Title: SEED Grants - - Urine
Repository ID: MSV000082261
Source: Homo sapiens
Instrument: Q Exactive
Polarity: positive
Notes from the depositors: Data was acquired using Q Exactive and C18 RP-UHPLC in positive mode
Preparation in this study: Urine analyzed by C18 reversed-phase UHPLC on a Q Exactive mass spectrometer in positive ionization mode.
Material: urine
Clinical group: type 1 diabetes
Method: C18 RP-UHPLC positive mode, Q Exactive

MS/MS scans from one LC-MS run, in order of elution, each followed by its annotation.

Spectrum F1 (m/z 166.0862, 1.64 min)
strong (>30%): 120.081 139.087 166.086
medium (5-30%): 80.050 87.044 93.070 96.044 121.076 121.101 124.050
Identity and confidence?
Ion formula C9H12NO2+; adduct and structure open. (p = 1.00).
Fragment ions: 80.050: C5H6N+ (loss of C4H6O2) | 87.044: C4H7O2+ (loss of C5H5N) | 93.070: C7H9+ (loss of C2H3NO2) | 96.044: C5H6NO+ (loss of C4H6O) | 120.081: C8H10N+ (loss of CH2O2) | 166.086: C9H12NO2+ (precursor)

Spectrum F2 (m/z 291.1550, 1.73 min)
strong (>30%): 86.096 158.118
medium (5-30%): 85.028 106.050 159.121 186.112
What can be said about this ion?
C12H23N2O6+; most likely C12H22N2O6 as [M+H]+. No structure assigned. (p = 0.99).
Fragment ions: 85.028: C4H5O2+ | 86.096: C5H12N+ | 106.050: C3H8NO3+ | 158.118: C8H16NO2+ | 186.112: C9H16NO3+

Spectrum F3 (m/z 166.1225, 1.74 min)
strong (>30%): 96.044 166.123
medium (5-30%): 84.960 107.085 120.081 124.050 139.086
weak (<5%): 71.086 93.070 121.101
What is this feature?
Ion formula C10H16NO+; adduct and structure open. (p = 0.93).
Fragment ions: 71.086: C5H11+ (loss of C5H5NO) | 93.070: C7H9+ (loss of C3H7NO) | 96.044: C5H6NO+ (loss of C5H10) | 107.085: C8H11+ (loss of C2H5NO) | 120.081: C8H10N+ (loss of C2H6O) | 121.101: C9H13+ (loss of CH3NO) | 166.123: C10H16NO+ (precursor)

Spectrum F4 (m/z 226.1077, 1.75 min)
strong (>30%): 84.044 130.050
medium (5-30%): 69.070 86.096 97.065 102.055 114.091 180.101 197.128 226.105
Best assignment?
Ion formula C11H16NO4+; adduct and structure open. (p = 0.99).
Fragment ions: 69.070: C5H9+ | 84.044: C4H6NO+ | 86.096: C5H12N+ | 97.065: C6H9O+ | 102.055: C4H8NO2+ | 114.091: C6H12NO+ | 130.050: C5H8NO3+ (loss of C6H8O) | 180.101: C10H14NO2+ (loss of CH2O2) | 226.105: C11H16NO4+ (precursor)

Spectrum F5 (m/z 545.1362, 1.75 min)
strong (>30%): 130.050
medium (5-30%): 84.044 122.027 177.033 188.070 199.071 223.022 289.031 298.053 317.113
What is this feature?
C21H29N4O9S2+; most likely C21H28N4O9S2 as [M+H]+. No structure assigned. (p = 0.98).
Chance of each structure for C21H28N4O9S2 [M+H]+: NC(CSSCC(NC(=O)CCC(NC(=O)Cc1ccccc1)C(=O)O)C(=O)NCC(=O)O)C(=O)O (in silico): 20% | none of these: 80%
Fragment ions: 84.044: C4H6NO+ | 122.027: C3H8NO2S+ | 130.050: C5H8NO3+ | 188.070: C11H10NO2+ | 199.071: C8H11N2O4+

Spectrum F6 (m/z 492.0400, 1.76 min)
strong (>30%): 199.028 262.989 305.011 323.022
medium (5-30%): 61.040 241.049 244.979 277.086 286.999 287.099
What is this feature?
No confident match or formula.

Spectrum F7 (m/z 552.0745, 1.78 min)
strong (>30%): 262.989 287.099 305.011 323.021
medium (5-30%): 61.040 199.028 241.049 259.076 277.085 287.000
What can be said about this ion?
No confident match or formula.

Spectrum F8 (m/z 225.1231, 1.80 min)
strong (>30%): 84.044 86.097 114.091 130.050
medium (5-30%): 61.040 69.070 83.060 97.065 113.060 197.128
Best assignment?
Ion formula C11H17N2O3+; adduct and structure open. Likely class: Carboxylic acids and derivatives. (p = 1.00).
Fragment ions: 69.070: C5H9+ | 83.060: C4H7N2+ | 84.044: C4H6NO+ | 86.097: C5H12N+ | 97.065: C6H9O+ | 113.060: C6H9O2+ | 114.091: C6H12NO+ | 130.050: C5H8NO3+ (loss of C6H9N) | 197.128: C10H17N2O2+ (loss of CO)

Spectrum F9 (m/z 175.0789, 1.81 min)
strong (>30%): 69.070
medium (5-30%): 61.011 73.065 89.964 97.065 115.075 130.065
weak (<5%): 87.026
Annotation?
Ion formula C8H15O2S+; adduct and structure open. (p = 0.94).
Fragment ions: 61.011: C2H5S+ | 69.070: C5H9+ | 73.065: C4H9O+ | 87.026: C4H7S+ (loss of C4H8O2) | 97.065: C6H9O+ (loss of C2H6OS) | 115.075: C6H11O2+ (loss of C2H4S)

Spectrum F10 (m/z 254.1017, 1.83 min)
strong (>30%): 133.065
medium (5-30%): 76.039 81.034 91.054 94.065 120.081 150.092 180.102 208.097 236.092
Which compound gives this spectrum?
C12H16NO5+; most likely C12H15NO5 as [M+H]+. No structure assigned. (p = 0.92).
Fragment ions: 76.039: C2H6NO2+ | 81.034: C5H5O+ | 91.054: C7H7+ | 94.065: C6H8N+ | 120.081: C8H10N+ | 133.065: C9H9O+ | 150.092: C9H12NO+ | 180.102: C10H14NO2+ (loss of C2H2O3) | 208.097: C11H14NO3+ (loss of CH2O2) | 236.092: C12H14NO4+ (loss of H2O)

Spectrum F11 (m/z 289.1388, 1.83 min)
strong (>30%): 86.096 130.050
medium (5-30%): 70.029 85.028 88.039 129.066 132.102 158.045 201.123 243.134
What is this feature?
C12H21N2O6+; most likely C12H20N2O6 as [M+H]+. No structure assigned. Likely class: Carboxylic acids and derivatives. (p = 0.99).
Fragment ions: 70.029: C3H4NO+ | 85.028: C4H5O2+ | 86.096: C5H12N+ | 88.039: C3H6NO2+ | 129.066: C5H9N2O2+ | 130.050: C5H8NO3+ | 132.102: C6H14NO2+ | 158.045: C6H8NO4+ | 201.123: C9H17N2O3+ (loss of C3H4O3) | 243.134: C11H19N2O4+ (loss of CH2O2)

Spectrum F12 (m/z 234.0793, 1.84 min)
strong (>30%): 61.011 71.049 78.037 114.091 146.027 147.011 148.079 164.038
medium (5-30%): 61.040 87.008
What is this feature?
C9H16NO4S+; most likely C9H15NO4S as [M+H]+. No structure assigned. (p = 0.95).
Chance of each structure for C9H15NO4S [M+H]+: CC(C)C(=O)NCCSC(=O)CC(=O)O: 26% | CCCC(=O)NCCSC(=O)CC(=O)O (in silico): 3% | none of these: 71%
Fragment ions: 61.011: C2H5S+ | 71.049: C4H7O+ | 78.037: C2H8NS+ | 87.008: C3H3O3+ | 114.091: C6H12NO+ | 146.027: C5H8NO2S+ (loss of C4H8O2) | 147.011: C5H7O3S+ (loss of C4H9NO) | 148.079: C6H14NOS+ (loss of C3H2O3) | 164.038: C5H10NO3S+ (loss of C4H6O)
